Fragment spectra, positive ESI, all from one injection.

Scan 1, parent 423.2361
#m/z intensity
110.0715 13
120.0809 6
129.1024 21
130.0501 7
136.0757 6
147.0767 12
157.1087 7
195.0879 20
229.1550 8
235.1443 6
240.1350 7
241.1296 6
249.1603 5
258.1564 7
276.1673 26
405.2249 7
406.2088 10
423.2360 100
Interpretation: Ion C19H31N6O5+, likely [M+H]+ of C19H30N6O5; structure open. RT = 0.7 min.
Peak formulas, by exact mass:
  110.0715 C5H8N3+
  120.0809 C8H10N+
  129.1024 C6H13N2O+
  130.0501 C5H8NO3+
  136.0757 C8H10NO+
  147.0767 C5H11N2O3+
  157.1087 C6H13N4O+
  195.0879 C8H11N4O2+
  229.1550 C11H21N2O3+ (C8H10N4O2 lost)
  235.1443 C13H19N2O2+ (C6H12N4O3 lost)
  240.1350 C11H18N3O3+ (C8H13N3O2 lost)
  241.1296 C10H17N4O3+ (C9H14N2O2 lost)
  249.1603 C14H21N2O2+ (C5H10N4O3 lost)
  258.1564 C10H20N5O3+ (C9H11NO2 lost)
  276.1673 C10H22N5O4+ (C9H9NO lost)
  405.2249 C19H29N6O4+ (H2O lost)
  406.2088 C19H28N5O5+ (NH3 lost)
  423.2360 precursor

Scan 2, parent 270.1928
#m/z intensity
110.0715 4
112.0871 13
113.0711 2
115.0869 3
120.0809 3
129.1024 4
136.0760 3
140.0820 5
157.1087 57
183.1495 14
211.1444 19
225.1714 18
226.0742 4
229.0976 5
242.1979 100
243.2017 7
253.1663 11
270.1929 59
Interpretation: Best ion formula, uncertain: C12H24N5O2+. Class: Carboxylic acids and derivatives. RT = 0.7 min.
Peak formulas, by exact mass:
  112.0871 C5H10N3+ (C7H14N2O2 lost)
  129.1024 C6H13N2O+ (C6H11N3O lost)
  140.0820 C6H10N3O+ (C6H14N2O lost)
  157.1087 C6H13N4O+ (C6H11NO lost)
  183.1495 C10H19N2O+ (C2H5N3O lost)
  211.1444 C11H19N2O2+ (CH5N3 lost)
  225.1714 C11H21N4O+ (CH3NO lost)
  242.1979 C11H24N5O+ (CO lost)
  253.1663 C12H21N4O2+ (NH3 lost)
  270.1929 precursor

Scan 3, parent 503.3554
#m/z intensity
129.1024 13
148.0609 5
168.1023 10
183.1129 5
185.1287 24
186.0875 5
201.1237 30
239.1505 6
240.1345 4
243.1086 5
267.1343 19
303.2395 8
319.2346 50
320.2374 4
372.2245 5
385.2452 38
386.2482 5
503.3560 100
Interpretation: Ion C23H47N6O6+, likely [M+H]+ of C23H46N6O6; structure open. Class: Fatty Acyls. RT = 0.8 min.
Chance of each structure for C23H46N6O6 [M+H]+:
  0.13 NCCCCCN(O)C(=O)CCC(=O)NCCCCCNC(=O)CCC(=O)N(O)CCCCCN
  0.10 NCCCCCNC(=O)CCC(=O)N(O)CCCCCNC(=O)CCC(=O)N(O)CCCCCN (in silico)
  0.77 other
Peak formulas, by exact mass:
  129.1024 C6H13N2O+
  148.0609 C5H10NO4+
  168.1023 C9H14NO2+
  183.1129 C9H15N2O2+
  185.1287 C9H17N2O2+
  186.0875 C7H12N3O3+
  201.1237 C9H17N2O3+
  239.1505 C11H19N4O2+
  240.1345 C11H18N3O3+
  243.1086 C9H15N4O4+
  267.1343 C13H19N2O4+
  303.2395 C14H31N4O3+
  319.2346 C14H31N4O4+ (C9H16N2O2 lost)
  372.2245 C16H30N5O5+ (C7H17NO lost)
  385.2452 C18H33N4O5+ (C5H14N2O lost)
  503.3560 precursor

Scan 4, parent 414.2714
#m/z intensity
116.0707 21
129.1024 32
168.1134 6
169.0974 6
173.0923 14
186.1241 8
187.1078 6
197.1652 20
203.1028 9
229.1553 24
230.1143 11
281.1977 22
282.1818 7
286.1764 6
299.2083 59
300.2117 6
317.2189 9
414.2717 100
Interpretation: Ion C19H36N5O5+, likely [M+H]+ of C19H35N5O5; structure open. RT = 0.9 min.
Peak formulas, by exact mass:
  116.0707 C5H10NO2+
  129.1024 C6H13N2O+
  168.1134 C8H14N3O+
  169.0974 C8H13N2O2+
  173.0923 C7H13N2O3+
  186.1241 C8H16N3O2+
  187.1078 C8H15N2O3+
  197.1652 C11H21N2O+
  203.1028 C8H15N2O4+
  229.1553 C11H21N2O3+ (C8H15N3O2 lost)
  230.1143 C9H16N3O4+ (C10H20N2O lost)
  281.1977 C14H25N4O2+ (C5H11NO3 lost)
  282.1818 C14H24N3O3+ (C5H12N2O2 lost)
  286.1764 C13H24N3O4+ (C6H12N2O lost)
  299.2083 C14H27N4O3+ (C5H9NO2 lost)
  317.2189 C14H29N4O4+ (C5H7NO lost)
  414.2717 precursor

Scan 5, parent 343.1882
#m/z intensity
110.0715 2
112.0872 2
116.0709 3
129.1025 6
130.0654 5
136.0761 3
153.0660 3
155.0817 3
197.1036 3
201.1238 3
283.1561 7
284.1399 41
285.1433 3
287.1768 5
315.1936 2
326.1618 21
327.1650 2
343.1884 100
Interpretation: Ion C17H23N6O2+, likely [M+H]+ of C17H22N6O2; structure open. RT = 1.0 min.
Chance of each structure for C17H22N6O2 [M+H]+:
  0.17 NC(N)=NCCCC1NC(=O)C(Cc2c[nH]c3ccccc23)NC1=O
  0.83 other
Peak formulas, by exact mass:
  110.0715 C5H8N3+
  112.0872 C5H10N3+
  116.0709 C5H10NO2+
  129.1025 C6H13N2O+
  130.0654 C9H8N+
  136.0761 C8H10NO+
  153.0660 C7H9N2O2+ (C10H14N4 lost)
  155.0817 C7H11N2O2+ (C10H12N4 lost)
  197.1036 C8H13N4O2+ (C9H10N2 lost)
  283.1561 C16H19N4O+ (CH4N2O lost)
  284.1399 C16H18N3O2+ (CH5N3 lost)
  315.1936 C16H23N6O+ (CO lost)
  326.1618 C17H20N5O2+ (NH3 lost)
  343.1884 precursor

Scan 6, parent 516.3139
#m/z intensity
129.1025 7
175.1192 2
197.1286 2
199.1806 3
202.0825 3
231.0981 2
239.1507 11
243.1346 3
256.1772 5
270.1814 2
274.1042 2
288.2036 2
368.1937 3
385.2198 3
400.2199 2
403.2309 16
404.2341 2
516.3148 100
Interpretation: Ion C22H42N7O7+, likely [M+H]+ of C22H41N7O7; structure open. RT = 1.1 min.
Peak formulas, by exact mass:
  129.1025 C6H13N2O+
  175.1192 C6H15N4O2+
  197.1286 C10H17N2O2+
  199.1806 C11H23N2O+
  202.0825 C7H12N3O4+
  231.0981 C9H15N2O5+
  239.1507 C11H19N4O2+
  243.1346 C11H19N2O4+
  256.1772 C11H22N5O2+
  270.1814 C13H24N3O3+
  288.2036 C12H26N5O3+
  368.1937 C16H26N5O5+ (C6H16N2O2 lost)
  385.2198 C16H29N6O5+ (C6H13NO2 lost)
  400.2199 C17H30N5O6+ (C5H12N2O lost)
  403.2309 C16H31N6O6+ (C6H11NO lost)
  516.3148 precursor

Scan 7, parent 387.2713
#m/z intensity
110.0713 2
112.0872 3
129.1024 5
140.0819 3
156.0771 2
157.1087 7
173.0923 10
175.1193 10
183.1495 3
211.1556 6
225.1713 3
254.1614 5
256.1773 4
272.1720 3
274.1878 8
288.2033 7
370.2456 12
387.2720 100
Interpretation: Ion C17H35N6O4+, likely [M+H]+ of C17H34N6O4; structure open. RT = 1.2 min.
Chance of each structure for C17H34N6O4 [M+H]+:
  0.08 Arg-Val-Ile, CCC(C)C(NC(=O)C(NC(=O)C(N)CCCN=C(N)N)C(C)C)C(=O)O
  0.03 Val-Arg-Ile, CCC(C)C(NC(=O)C(CCCN=C(N)N)NC(=O)C(N)C(C)C)C(=O)O
  0.89 other
Peak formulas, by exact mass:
  110.0713 C5H8N3+
  112.0872 C5H10N3+
  129.1024 C6H13N2O+
  140.0819 C6H10N3O+
  156.0771 C6H10N3O2+
  157.1087 C6H13N4O+
  173.0923 C7H13N2O3+
  175.1193 C6H15N4O2+
  183.1495 C10H19N2O+
  211.1556 C10H19N4O+ (C7H16N2O3 lost)
  225.1713 C11H21N4O+ (C6H14N2O3 lost)
  254.1614 C11H20N5O2+ (C6H15NO2 lost)
  256.1773 C11H22N5O2+ (C6H13NO2 lost)
  272.1720 C11H22N5O3+ (C6H13NO lost)
  274.1878 C11H24N5O3+ (C6H11NO lost)
  288.2033 C12H26N5O3+ (C5H9NO lost)
  370.2456 C17H32N5O4+ (NH3 lost)
  387.2720 precursor

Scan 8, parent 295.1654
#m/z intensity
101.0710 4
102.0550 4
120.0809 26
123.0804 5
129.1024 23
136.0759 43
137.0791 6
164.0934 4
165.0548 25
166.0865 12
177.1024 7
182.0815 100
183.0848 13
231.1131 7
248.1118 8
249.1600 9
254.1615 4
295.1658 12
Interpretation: Ion C15H23N2O4+, likely [M+H]+ of C15H22N2O4; structure open. Class: Carboxylic acids and derivatives. RT = 1.3 min.
Peak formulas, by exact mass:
  102.0550 C4H8NO2+ (C11H15NO2 lost)
  120.0809 C8H10N+ (C7H13NO4 lost)
  123.0804 C8H11O+ (C7H12N2O3 lost)
  129.1024 C6H13N2O+ (C9H10O3 lost)
  136.0759 C8H10NO+ (C7H13NO3 lost)
  165.0548 C9H9O3+ (C6H14N2O lost)
  166.0865 C9H12NO2+ (C6H11NO2 lost)
  177.1024 C10H13N2O+ (C5H10O3 lost)
  182.0815 C9H12NO3+ (C6H11NO lost)
  231.1131 C13H15N2O2+ (C2H8O2 lost)
  249.1600 C14H21N2O2+ (CH2O2 lost)
  295.1658 precursor

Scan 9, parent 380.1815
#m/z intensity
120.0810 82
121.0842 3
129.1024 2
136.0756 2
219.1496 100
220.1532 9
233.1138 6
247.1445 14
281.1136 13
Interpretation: Ion C18H26N3O6+, likely [M+H]+ of C18H25N3O6; structure open. RT = 1.3 min.
Chance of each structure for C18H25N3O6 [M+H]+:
  0.19 Phe-Val-Asp, CC(C)C(NC(=O)C(N)Cc1ccccc1)C(=O)NC(CC(=O)O)C(=O)O
  0.03 Val-Phe-Asp, CC(C)C(N)C(=O)NC(Cc1ccccc1)C(=O)NC(CC(=O)O)C(=O)O
  0.78 other
Peak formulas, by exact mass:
  120.0810 C8H10N+
  219.1496 C13H19N2O+ (C5H7NO5 lost)
  233.1138 C9H17N2O5+ (C9H9NO lost)
  247.1445 C14H19N2O2+ (C4H7NO4 lost)
  281.1136 C13H17N2O5+ (C5H9NO lost)

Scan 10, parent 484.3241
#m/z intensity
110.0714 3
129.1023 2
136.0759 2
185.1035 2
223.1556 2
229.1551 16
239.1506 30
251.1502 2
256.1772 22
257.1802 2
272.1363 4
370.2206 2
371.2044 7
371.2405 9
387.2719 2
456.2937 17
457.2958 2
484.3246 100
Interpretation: Ion C22H42N7O5+, likely [M+H]+ of C22H41N7O5; structure open. Class: Polypeptides. RT = 1.4 min.
Peak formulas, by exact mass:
  110.0714 C5H8N3+
  129.1023 C6H13N2O+
  136.0759 C8H10NO+
  185.1035 C7H13N4O2+
  223.1556 C11H19N4O+
  229.1551 C11H21N2O3+
  239.1506 C11H19N4O2+
  251.1502 C12H19N4O2+
  256.1772 C11H22N5O2+
  272.1363 C10H18N5O4+
  370.2206 C15H28N7O4+ (C7H14O lost)
  371.2044 C15H27N6O5+ (C7H15N lost)
  371.2405 C16H31N6O4+ (C6H11NO lost)
  387.2719 C17H35N6O4+ (C5H7NO lost)
  456.2937 C20H38N7O5+ (C2H4 lost)
  484.3246 precursor

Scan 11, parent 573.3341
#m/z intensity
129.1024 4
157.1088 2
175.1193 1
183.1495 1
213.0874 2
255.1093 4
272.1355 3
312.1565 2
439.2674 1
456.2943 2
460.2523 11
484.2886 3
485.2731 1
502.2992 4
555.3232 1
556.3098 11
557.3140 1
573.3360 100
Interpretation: Ion C24H45N8O8+, likely [M+H]+ of C24H44N8O8; structure open. RT = 1.4 min.
Peak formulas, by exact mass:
  129.1024 C6H13N2O+
  157.1088 C6H13N4O+
  175.1193 C6H15N4O2+
  183.1495 C10H19N2O+
  213.0874 C9H13N2O4+
  255.1093 C10H15N4O4+
  272.1355 C10H18N5O4+
  439.2674 C20H35N6O5+ (C4H10N2O3 lost)
  456.2943 C20H38N7O5+ (C4H7NO3 lost)
  460.2523 C18H34N7O7+ (C6H11NO lost)
  484.2886 C21H38N7O6+ (C3H7NO2 lost)
  485.2731 C21H37N6O7+ (C3H8N2O lost)
  502.2992 C21H40N7O7+ (C3H5NO lost)
  556.3098 C24H42N7O8+ (NH3 lost)
  573.3360 precursor

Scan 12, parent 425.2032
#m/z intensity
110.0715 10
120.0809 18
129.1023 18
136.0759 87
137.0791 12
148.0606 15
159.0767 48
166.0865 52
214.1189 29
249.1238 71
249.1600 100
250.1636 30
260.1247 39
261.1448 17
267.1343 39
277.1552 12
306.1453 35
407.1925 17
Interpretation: Ion C19H29N4O7+, likely [M+H]+ of C19H28N4O7; structure open. RT = 1.4 min.
Peak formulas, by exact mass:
  110.0715 C5H8N3+
  120.0809 C8H10N+
  129.1023 C6H13N2O+
  136.0759 C8H10NO+
  148.0606 C5H10NO4+
  159.0767 C6H11N2O3+
  166.0865 C9H12NO2+
  214.1189 C9H16N3O3+
  249.1238 C13H17N2O3+ (C6H12N2O4 lost)
  249.1600 C14H21N2O2+ (C5H8N2O5 lost)
  260.1247 C10H18N3O5+ (C9H11NO2 lost)
  261.1448 C11H21N2O5+ (C8H8N2O2 lost)
  267.1343 C13H19N2O4+ (C6H10N2O3 lost)
  277.1552 C15H21N2O3+ (C4H8N2O4 lost)
  306.1453 C15H20N3O4+ (C4H9NO3 lost)
  407.1925 C19H27N4O6+ (H2O lost)

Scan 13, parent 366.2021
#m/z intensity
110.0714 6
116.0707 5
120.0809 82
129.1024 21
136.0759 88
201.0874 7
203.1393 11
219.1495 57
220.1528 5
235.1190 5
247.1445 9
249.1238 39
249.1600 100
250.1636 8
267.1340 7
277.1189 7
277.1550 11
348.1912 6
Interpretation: Ion C18H28N3O5+, likely [M+H]+ of C18H27N3O5; structure open. RT = 1.5 min.
Peak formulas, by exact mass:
  110.0714 C5H8N3+
  116.0707 C5H10NO2+
  120.0809 C8H10N+
  129.1024 C6H13N2O+
  136.0759 C8H10NO+
  201.0874 C8H13N2O4+ (C10H15NO lost)
  203.1393 C9H19N2O3+ (C9H9NO2 lost)
  219.1495 C13H19N2O+ (C5H9NO4 lost)
  247.1445 C14H19N2O2+ (C4H9NO3 lost)
  249.1238 C13H17N2O3+ (C5H11NO2 lost)
  249.1600 C14H21N2O2+ (C4H7NO3 lost)
  267.1340 C13H19N2O4+ (C5H9NO lost)
  277.1189 C14H17N2O4+ (C4H11NO lost)
  277.1550 C15H21N2O3+ (C3H7NO2 lost)
  348.1912 C18H26N3O4+ (H2O lost)

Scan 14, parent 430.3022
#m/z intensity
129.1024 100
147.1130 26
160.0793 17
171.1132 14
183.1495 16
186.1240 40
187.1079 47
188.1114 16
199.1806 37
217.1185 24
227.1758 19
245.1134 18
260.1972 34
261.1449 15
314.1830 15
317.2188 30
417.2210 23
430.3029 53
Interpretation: Ion C20H40N5O5+, likely [M+H]+ of C20H39N5O5; structure open. RT = 1.5 min.
Peak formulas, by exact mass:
  129.1024 C6H13N2O+
  147.1130 C6H15N2O2+
  171.1132 C8H15N2O2+
  183.1495 C10H19N2O+
  186.1240 C8H16N3O2+
  187.1079 C8H15N2O3+
  199.1806 C11H23N2O+
  217.1185 C9H17N2O4+
  227.1758 C12H23N2O2+
  245.1134 C10H17N2O5+ (C10H23N3 lost)
  260.1972 C12H26N3O3+ (C8H14N2O2 lost)
  261.1449 C11H21N2O5+ (C9H19N3 lost)
  314.1830 C13H24N5O4+ (C7H16O lost)
  317.2188 C14H29N4O4+ (C6H11NO lost)
  430.3029 precursor

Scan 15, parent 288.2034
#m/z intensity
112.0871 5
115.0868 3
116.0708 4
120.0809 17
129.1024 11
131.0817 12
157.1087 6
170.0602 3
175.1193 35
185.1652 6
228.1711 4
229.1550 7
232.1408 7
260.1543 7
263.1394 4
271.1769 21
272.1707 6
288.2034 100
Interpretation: Composition C12H26N5O3+; not identified further. Class: Carboxylic acids and derivatives. RT = 1.5 min.
Peak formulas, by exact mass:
  112.0871 C5H10N3+ (C7H16N2O3 lost)
  115.0868 C5H11N2O+ (C7H15N3O2 lost)
  116.0708 C5H10NO2+ (C7H16N4O lost)
  120.0809 C8H10N+ (C4H16N4O3 lost)
  129.1024 C6H13N2O+ (C6H13N3O2 lost)
  131.0817 C5H11N2O2+ (C7H15N3O lost)
  157.1087 C6H13N4O+ (C6H13NO2 lost)
  175.1193 C6H15N4O2+ (C6H11NO lost)
  185.1652 C10H21N2O+ (C2H5N3O2 lost)
  228.1711 C11H22N3O2+ (CH4N2O lost)
  229.1550 C11H21N2O3+ (CH5N3 lost)
  232.1408 C8H18N5O3+ (C4H8 lost)
  271.1769 C12H23N4O3+ (NH3 lost)
  288.2034 precursor

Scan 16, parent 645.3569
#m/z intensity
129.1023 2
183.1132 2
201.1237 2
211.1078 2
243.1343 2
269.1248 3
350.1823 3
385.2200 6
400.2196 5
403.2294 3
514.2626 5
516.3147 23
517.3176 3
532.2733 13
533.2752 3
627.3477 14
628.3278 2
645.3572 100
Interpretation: Ion C27H49N8O10+, likely [M+H]+ of C27H48N8O10; structure open. RT = 1.5 min.
Peak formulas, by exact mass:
  129.1023 C6H13N2O+
  183.1132 C9H15N2O2+
  201.1237 C9H17N2O3+
  211.1078 C10H15N2O3+
  243.1343 C11H19N2O4+
  269.1248 C11H17N4O4+
  385.2200 C16H29N6O5+
  400.2196 C17H30N5O6+
  514.2626 C21H36N7O8+ (C6H13NO2 lost)
  516.3147 C22H42N7O7+ (C5H7NO3 lost)
  532.2733 C21H38N7O9+ (C6H11NO lost)
  627.3477 C27H47N8O9+ (H2O lost)
  645.3572 precursor

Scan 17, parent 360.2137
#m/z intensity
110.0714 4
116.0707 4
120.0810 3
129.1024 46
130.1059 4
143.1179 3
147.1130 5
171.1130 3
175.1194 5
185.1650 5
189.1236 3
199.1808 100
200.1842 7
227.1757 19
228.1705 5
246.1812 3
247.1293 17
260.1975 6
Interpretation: Ion C16H30N3O6+, likely [M+H]+ of C16H29N3O6; structure open. RT = 1.6 min.
Peak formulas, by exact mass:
  110.0714 C5H8N3+
  129.1024 C6H13N2O+
  147.1130 C6H15N2O2+
  185.1650 C10H21N2O+ (C6H9NO5 lost)
  199.1808 C11H23N2O+ (C5H7NO5 lost)
  227.1757 C12H23N2O2+ (C4H7NO4 lost)
  228.1705 C11H22N3O2+ (C5H8O4 lost)
  247.1293 C10H19N2O5+ (C6H11NO lost)
  260.1975 C12H26N3O3+ (C4H4O3 lost)

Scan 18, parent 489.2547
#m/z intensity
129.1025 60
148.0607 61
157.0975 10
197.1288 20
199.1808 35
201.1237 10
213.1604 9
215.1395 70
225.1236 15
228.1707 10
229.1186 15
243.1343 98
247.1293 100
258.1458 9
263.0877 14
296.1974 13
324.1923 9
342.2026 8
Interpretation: Ion C21H37N4O9+, likely [M+H]+ of C21H36N4O9; structure open. RT = 1.6 min.
Peak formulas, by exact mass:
  129.1025 C6H13N2O+
  148.0607 C5H10NO4+
  157.0975 C7H13N2O2+
  197.1288 C10H17N2O2+
  199.1808 C11H23N2O+
  201.1237 C9H17N2O3+
  213.1604 C11H21N2O2+
  215.1395 C10H19N2O3+
  225.1236 C11H17N2O3+
  228.1707 C11H22N3O2+
  229.1186 C10H17N2O4+
  243.1343 C11H19N2O4+
  247.1293 C10H19N2O5+
  258.1458 C11H20N3O4+
  263.0877 C9H15N2O7+
  296.1974 C15H26N3O3+ (C6H11NO6 lost)
  324.1923 C16H26N3O4+ (C5H11NO5 lost)
  342.2026 C16H28N3O5+ (C5H9NO4 lost)

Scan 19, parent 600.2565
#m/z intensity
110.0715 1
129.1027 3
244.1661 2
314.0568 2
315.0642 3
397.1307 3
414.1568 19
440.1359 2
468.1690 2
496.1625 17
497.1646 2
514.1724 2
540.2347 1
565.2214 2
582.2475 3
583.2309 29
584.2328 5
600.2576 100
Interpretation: C29H36F2N7O3S+ fits the precursor and fragments; [M+H]+ of C29H35F2N7O3S. Structure not assigned. RT = 1.6 min.
Peak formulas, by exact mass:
  110.0715 C5H8N3+
  129.1027 C6H13N2O+
  244.1661 C11H22N3O3+
  397.1307 C21H19F2N4S+
  440.1359 C22H20F2N5OS+ (C7H16N2O2 lost)
  496.1625 C25H24F2N5O2S+ (C4H12N2O lost)
  514.1724 C25H26F2N5O3S+ (C4H10N2 lost)
  540.2347 C27H32F2N7OS+ (C2H4O2 lost)
  565.2214 C29H31F2N6O2S+ (H2O + NH3 lost)
  582.2475 C29H34F2N7O2S+ (H2O lost)
  583.2309 C29H33F2N6O3S+ (NH3 lost)
  600.2576 precursor

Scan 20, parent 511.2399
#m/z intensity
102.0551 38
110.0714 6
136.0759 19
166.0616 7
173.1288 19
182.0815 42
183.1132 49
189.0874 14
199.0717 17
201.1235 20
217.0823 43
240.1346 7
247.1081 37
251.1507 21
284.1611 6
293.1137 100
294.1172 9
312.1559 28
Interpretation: Ion C23H35N4O9+, likely [M+H]+ of C23H34N4O9; structure open. Class: Polypeptides. RT = 1.7 min.
Peak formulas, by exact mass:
  102.0551 C4H8NO2+
  110.0714 C5H8N3+
  136.0759 C8H10NO+
  166.0616 C7H8N3O2+
  173.1288 C8H17N2O2+
  182.0815 C9H12NO3+
  183.1132 C9H15N2O2+
  189.0874 C7H13N2O4+
  199.0717 C8H11N2O4+
  201.1235 C9H17N2O3+
  217.0823 C8H13N2O5+
  240.1346 C11H18N3O3+
  247.1081 C13H15N2O3+
  251.1507 C12H19N4O2+
  284.1611 C13H22N3O4+
  293.1137 C14H17N2O5+
  312.1559 C14H22N3O5+ (C9H13NO4 lost)

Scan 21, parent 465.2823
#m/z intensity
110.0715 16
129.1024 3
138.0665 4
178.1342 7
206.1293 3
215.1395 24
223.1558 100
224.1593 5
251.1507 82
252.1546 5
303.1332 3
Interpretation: Composition C22H37N6O5+; not identified further. RT = 1.7 min.
Peak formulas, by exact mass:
  110.0715 C5H8N3+
  178.1342 C10H16N3+
  215.1395 C10H19N2O3+
  223.1558 C11H19N4O+
  251.1507 C12H19N4O2+

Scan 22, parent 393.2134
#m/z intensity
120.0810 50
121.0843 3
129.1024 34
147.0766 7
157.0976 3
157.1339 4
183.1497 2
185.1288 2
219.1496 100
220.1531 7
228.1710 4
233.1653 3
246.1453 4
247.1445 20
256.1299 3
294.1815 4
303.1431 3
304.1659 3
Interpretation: Ion C19H29N4O5+, likely [M+H]+ of C19H28N4O5; structure open. RT = 1.7 min.
Peak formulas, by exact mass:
  120.0810 C8H10N+
  129.1024 C6H13N2O+
  147.0766 C5H11N2O3+
  219.1496 C13H19N2O+ (C6H10N2O4 lost)
  228.1710 C11H22N3O2+ (C8H7NO3 lost)
  247.1445 C14H19N2O2+ (C5H10N2O3 lost)

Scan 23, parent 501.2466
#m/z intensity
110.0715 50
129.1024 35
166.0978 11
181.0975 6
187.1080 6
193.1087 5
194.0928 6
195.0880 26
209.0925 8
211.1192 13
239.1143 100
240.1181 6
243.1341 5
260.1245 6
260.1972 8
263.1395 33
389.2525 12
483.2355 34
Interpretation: Ion C24H33N6O6+, likely [M+H]+ of C24H32N6O6; structure open. RT = 1.7 min.
Chance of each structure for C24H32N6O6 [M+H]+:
  0.21 CC(O)C(NC(=O)C(N)Cc1cnc[nH]1)C(=O)N1CCCC1C(=O)NC(Cc1ccccc1)C(=O)O (in silico)
  0.79 other
Peak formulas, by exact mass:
  110.0715 C5H8N3+
  129.1024 C6H13N2O+
  166.0978 C8H12N3O+
  181.0975 C9H13N2O2+
  187.1080 C8H15N2O3+
  193.1087 C9H13N4O+
  194.0928 C9H12N3O2+
  195.0880 C8H11N4O2+
  209.0925 C10H13N2O3+
  211.1192 C9H15N4O2+
  239.1143 C10H15N4O3+
  243.1341 C11H19N2O4+
  260.1245 C10H18N3O5+
  260.1972 C12H26N3O3+
  263.1395 C14H19N2O3+
  483.2355 C24H31N6O5+ (H2O lost)

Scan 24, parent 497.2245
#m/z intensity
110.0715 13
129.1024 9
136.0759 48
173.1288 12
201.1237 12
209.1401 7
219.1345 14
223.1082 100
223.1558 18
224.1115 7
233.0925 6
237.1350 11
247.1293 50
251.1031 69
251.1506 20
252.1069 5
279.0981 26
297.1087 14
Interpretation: Ion C22H33N4O9+, likely [M+H]+ of C22H32N4O9; structure open. RT = 1.7 min.
Peak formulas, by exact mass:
  110.0715 C5H8N3+
  129.1024 C6H13N2O+
  136.0759 C8H10NO+
  173.1288 C8H17N2O2+
  201.1237 C9H17N2O3+
  209.1401 C10H17N4O+
  219.1345 C9H19N2O4+
  223.1082 C11H15N2O3+
  223.1558 C11H19N4O+
  233.0925 C12H13N2O3+
  237.1350 C11H17N4O2+
  247.1293 C10H19N2O5+
  251.1031 C12H15N2O4+
  251.1506 C12H19N4O2+
  279.0981 C13H15N2O5+
  297.1087 C13H17N2O6+

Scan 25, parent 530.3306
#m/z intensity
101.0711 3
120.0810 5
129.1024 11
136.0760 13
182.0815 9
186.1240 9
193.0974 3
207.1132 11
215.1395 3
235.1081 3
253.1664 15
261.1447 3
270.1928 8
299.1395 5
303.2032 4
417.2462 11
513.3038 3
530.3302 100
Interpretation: Formula only (level 4): C23H43N7O7, [M+H]+. RT = 1.8 min.
Peak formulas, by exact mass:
  101.0711 C4H9N2O+
  120.0810 C8H10N+
  129.1024 C6H13N2O+
  136.0760 C8H10NO+
  182.0815 C9H12NO3+
  186.1240 C8H16N3O2+
  193.0974 C10H13N2O2+
  207.1132 C11H15N2O2+
  215.1395 C10H19N2O3+
  235.1081 C12H15N2O3+
  253.1664 C12H21N4O2+
  261.1447 C11H21N2O5+
  270.1928 C12H24N5O2+
  303.2032 C13H27N4O4+
  417.2462 C17H33N6O6+ (C6H11NO lost)
  513.3038 C23H41N6O7+ (NH3 lost)
  530.3302 precursor

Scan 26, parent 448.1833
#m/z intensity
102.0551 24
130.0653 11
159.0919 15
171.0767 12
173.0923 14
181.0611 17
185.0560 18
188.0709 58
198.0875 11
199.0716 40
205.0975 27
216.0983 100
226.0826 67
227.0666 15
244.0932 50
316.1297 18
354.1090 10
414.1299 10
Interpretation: Ion C20H26N5O7+, likely [M+H]+ of C20H25N5O7; structure open. RT = 1.9 min.
Chance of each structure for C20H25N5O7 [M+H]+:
  0.50 NC(=O)CC(N)C(=O)NC(CCC(=O)O)C(=O)NC(Cc1c[nH]c2ccccc12)C(=O)O
  0.50 other
Peak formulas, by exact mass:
  102.0551 C4H8NO2+
  130.0653 C9H8N+
  159.0919 C10H11N2+
  171.0767 C7H11N2O3+
  173.0923 C7H13N2O3+
  181.0611 C8H9N2O3+
  185.0560 C7H9N2O4+
  188.0709 C11H10NO2+
  198.0875 C8H12N3O3+
  199.0716 C8H11N2O4+
  205.0975 C11H13N2O2+
  216.0983 C8H14N3O4+
  226.0826 C9H12N3O4+
  227.0666 C9H11N2O5+
  244.0932 C9H14N3O5+
  316.1297 C16H18N3O4+ (C4H8N2O3 lost)
  354.1090 C18H16N3O5+ (C2H10N2O2 lost)

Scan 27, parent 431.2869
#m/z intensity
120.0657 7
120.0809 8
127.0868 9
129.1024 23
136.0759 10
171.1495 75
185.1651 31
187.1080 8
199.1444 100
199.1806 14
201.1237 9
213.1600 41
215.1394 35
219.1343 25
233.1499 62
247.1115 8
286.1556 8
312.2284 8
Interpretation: Ion C20H39N4O6+, likely [M+H]+ of C20H38N4O6; structure open. RT = 1.9 min.
Peak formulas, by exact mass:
  120.0657 C4H10NO3+
  120.0809 C8H10N+
  127.0868 C6H11N2O+
  129.1024 C6H13N2O+
  136.0759 C8H10NO+
  171.1495 C9H19N2O+
  185.1651 C10H21N2O+
  187.1080 C8H15N2O3+
  199.1444 C10H19N2O2+
  199.1806 C11H23N2O+
  201.1237 C9H17N2O3+
  213.1600 C11H21N2O2+
  215.1394 C10H19N2O3+
  219.1343 C9H19N2O4+
  233.1499 C10H21N2O4+ (C10H18N2O2 lost)
  312.2284 C16H30N3O3+ (C4H9NO3 lost)

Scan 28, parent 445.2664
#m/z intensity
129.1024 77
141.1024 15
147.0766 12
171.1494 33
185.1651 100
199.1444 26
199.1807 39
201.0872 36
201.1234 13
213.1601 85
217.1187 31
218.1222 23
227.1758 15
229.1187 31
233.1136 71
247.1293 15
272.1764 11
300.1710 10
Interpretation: Ion C20H37N4O7+, likely [M+H]+ of C20H36N4O7; structure open. RT = 1.9 min.
Peak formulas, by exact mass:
  129.1024 C6H13N2O+
  141.1024 C7H13N2O+
  147.0766 C5H11N2O3+
  171.1494 C9H19N2O+
  185.1651 C10H21N2O+
  199.1444 C10H19N2O2+
  199.1807 C11H23N2O+
  201.0872 C8H13N2O4+
  201.1234 C9H17N2O3+
  213.1601 C11H21N2O2+
  217.1187 C9H17N2O4+
  227.1758 C12H23N2O2+
  229.1187 C10H17N2O4+
  233.1136 C9H17N2O5+
  247.1293 C10H19N2O5+ (C10H18N2O2 lost)
  272.1764 C18H24O2+•
  300.1710 C17H22N3O2+ (C3H15NO5 lost)

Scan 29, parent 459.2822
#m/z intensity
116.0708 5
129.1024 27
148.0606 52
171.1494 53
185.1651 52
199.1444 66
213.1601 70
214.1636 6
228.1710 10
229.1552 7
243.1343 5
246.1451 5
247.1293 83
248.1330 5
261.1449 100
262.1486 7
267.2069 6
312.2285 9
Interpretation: Ion C21H39N4O7+, likely [M+H]+ of C21H38N4O7; structure open. RT = 2.0 min.
Peak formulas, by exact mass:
  116.0708 C5H10NO2+
  129.1024 C6H13N2O+
  148.0606 C5H10NO4+
  171.1494 C9H19N2O+
  185.1651 C10H21N2O+
  199.1444 C10H19N2O2+
  213.1601 C11H21N2O2+
  228.1710 C11H22N3O2+
  229.1552 C11H21N2O3+
  243.1343 C11H19N2O4+
  246.1451 C10H20N3O4+
  247.1293 C10H19N2O5+
  261.1449 C11H21N2O5+ (C10H18N2O2 lost)
  267.2069 C15H27N2O2+ (C6H12N2O5 lost)
  312.2285 C16H30N3O3+ (C5H9NO4 lost)

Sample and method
Sample origin: Streptomyces sp.
MS platform: Q Exactive
Run details: medium: ISP-2 agar; material: culture extract; extract: methanol; time: 14 days; method: C18 reversed phase, positive mode DDA, Q Exactive
Data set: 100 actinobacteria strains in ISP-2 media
